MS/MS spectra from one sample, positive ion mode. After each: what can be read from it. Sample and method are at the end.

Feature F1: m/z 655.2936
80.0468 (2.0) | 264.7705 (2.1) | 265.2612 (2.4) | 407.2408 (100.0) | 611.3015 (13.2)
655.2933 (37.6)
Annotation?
Composition C30H48NaO14+; not identified further. Confidence 0.92. Observed at 373 s.
Peak formulas, by exact mass: m/z 407.2408 C21H36NaO6+; m/z 655.2933 C30H48NaO14+ precursor

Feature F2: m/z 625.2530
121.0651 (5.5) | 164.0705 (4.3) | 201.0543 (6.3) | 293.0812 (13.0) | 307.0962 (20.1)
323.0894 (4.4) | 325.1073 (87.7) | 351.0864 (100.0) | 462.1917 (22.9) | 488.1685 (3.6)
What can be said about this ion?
Grossamide or its isomer, COc1cc(C2Oc3c(OC)cc(C=CC(=O)NCCc4ccc(O)cc4)cc3C2C(=O)NCCc2ccc(O)cc2)ccc1O or a close isomer (C36H36N2O8, [M+H]+). Likely class: 2-arylbenzofuran flavonoids. Confidence 0.92. Observed at 377 s.
Candidates for C36H36N2O8 [M+H]+, with the chance of each: Grossamide or its isomer, COc1cc(C2Oc3c(OC)cc(C=CC(=O)NCCc4ccc(O)cc4)cc3C2C(=O)NCCc2ccc(O)cc2)ccc1O: 0.50; COc1cc(C=C(Oc2ccc(C=CC(=O)NCCc3ccc(O)cc3)cc2OC)C(=O)NCCc2ccc(O)cc2)ccc1O: 0.03; other: 0.47
Peak formulas, by exact mass: m/z 121.0651 C8H9O+; m/z 164.0705 C9H10NO2+; m/z 201.0543 C12H9O3+; m/z 293.0812 C18H13O4+; m/z 307.0962 C19H15O4+; m/z 325.1073 C19H17O5+; m/z 351.0864 C20H15O6+; m/z 462.1917 C27H28NO6+

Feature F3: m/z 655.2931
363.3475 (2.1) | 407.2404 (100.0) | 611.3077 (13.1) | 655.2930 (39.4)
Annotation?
Composition C30H48NaO14+; not identified further. Confidence 0.99. Observed at 371 s.
Peak formulas, by exact mass: m/z 407.2404 C21H36NaO6+; m/z 655.2930 C30H48NaO14+ precursor

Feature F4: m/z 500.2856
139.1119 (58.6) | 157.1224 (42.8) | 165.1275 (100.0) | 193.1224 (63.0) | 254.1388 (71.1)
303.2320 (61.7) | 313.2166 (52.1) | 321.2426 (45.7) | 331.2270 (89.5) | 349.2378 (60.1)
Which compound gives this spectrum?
Composition C25H42NO9+; not identified further. Confidence 0.93. Observed at 370 s.
Peak formulas, by exact mass: m/z 139.1119 C9H15O+; m/z 157.1224 C9H17O2+; m/z 165.1275 C11H17O+; m/z 193.1224 C12H17O2+; m/z 254.1388 C13H20NO4+; m/z 303.2320 C20H31O2+; m/z 321.2426 C20H33O3+; m/z 331.2270 C21H31O3+; m/z 349.2378 C21H33O4+

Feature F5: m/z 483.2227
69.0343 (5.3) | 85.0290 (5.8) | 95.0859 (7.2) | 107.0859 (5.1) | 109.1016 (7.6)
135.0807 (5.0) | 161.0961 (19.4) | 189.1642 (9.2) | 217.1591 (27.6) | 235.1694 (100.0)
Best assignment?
Likely formula C24H34O10 ([M+H]+, ion C24H35O10+). Likely class: Prenol lipids. Confidence 0.91. Observed at 374 s.
Peak formulas, by exact mass: m/z 69.0343 C4H5O+; m/z 85.0290 C4H5O2+; m/z 95.0859 C7H11+; m/z 107.0859 C8H11+; m/z 109.1016 C8H13+; m/z 135.0807 C9H11O+; m/z 161.0961 C11H13O+; m/z 189.1642 C14H21+; m/z 217.1591 C15H21O+; m/z 235.1694 C15H23O2+

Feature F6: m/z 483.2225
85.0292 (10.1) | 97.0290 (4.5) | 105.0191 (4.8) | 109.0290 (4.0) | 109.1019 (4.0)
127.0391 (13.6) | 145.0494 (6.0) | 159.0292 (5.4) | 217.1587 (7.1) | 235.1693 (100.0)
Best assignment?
Composition C24H35O10+; not identified further. Likely class: Prenol lipids. Confidence 0.99. Observed at 378 s.
Peak formulas, by exact mass: m/z 85.0292 C4H5O2+; m/z 97.0290 C5H5O2+; m/z 105.0191 C3H5O4+; m/z 109.0290 C6H5O2+; m/z 109.1019 C8H13+; m/z 127.0391 C6H7O3+; m/z 145.0494 C6H9O4+; m/z 159.0292 C6H7O5+; m/z 217.1587 C15H21O+; m/z 235.1693 C15H23O2+

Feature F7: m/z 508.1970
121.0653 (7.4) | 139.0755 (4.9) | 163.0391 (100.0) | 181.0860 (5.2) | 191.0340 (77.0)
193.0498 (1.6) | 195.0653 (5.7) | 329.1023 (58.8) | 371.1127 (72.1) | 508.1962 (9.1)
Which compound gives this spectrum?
Ion formula probably C28H30NO8+. Confidence 0.61. Observed at 386 s.
Peak formulas, by exact mass: m/z 121.0653 C8H9O+; m/z 139.0755 C8H11O2+; m/z 163.0391 C9H7O3+; m/z 181.0860 C10H13O3+; m/z 191.0340 C10H7O4+; m/z 195.0653 C10H11O4+; m/z 329.1023 C18H17O6+; m/z 371.1127 C20H19O7+; m/z 508.1962 C28H30NO8+ precursor

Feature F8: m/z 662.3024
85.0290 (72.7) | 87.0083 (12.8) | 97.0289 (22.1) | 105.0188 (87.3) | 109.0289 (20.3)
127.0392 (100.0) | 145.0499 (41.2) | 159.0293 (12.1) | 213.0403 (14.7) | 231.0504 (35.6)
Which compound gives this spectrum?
Likely formula C30H44O15 ([M+NH4]+, ion C30H48NO15+). Likely class: Prenol lipids. Confidence 0.97. Observed at 383 s.
Peak formulas, by exact mass: m/z 85.0290 C4H5O2+; m/z 87.0083 C3H3O3+; m/z 97.0289 C5H5O2+; m/z 105.0188 C3H5O4+; m/z 109.0289 C6H5O2+; m/z 127.0392 C6H7O3+; m/z 145.0499 C6H9O4+; m/z 159.0293 C6H7O5+; m/z 213.0403 C9H9O6+; m/z 231.0504 C9H11O7+

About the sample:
Species named by the depositors: Viridiplantae
Instrument: Orbitrap Fusion
Setting: botanical garden, adult live plants
Title: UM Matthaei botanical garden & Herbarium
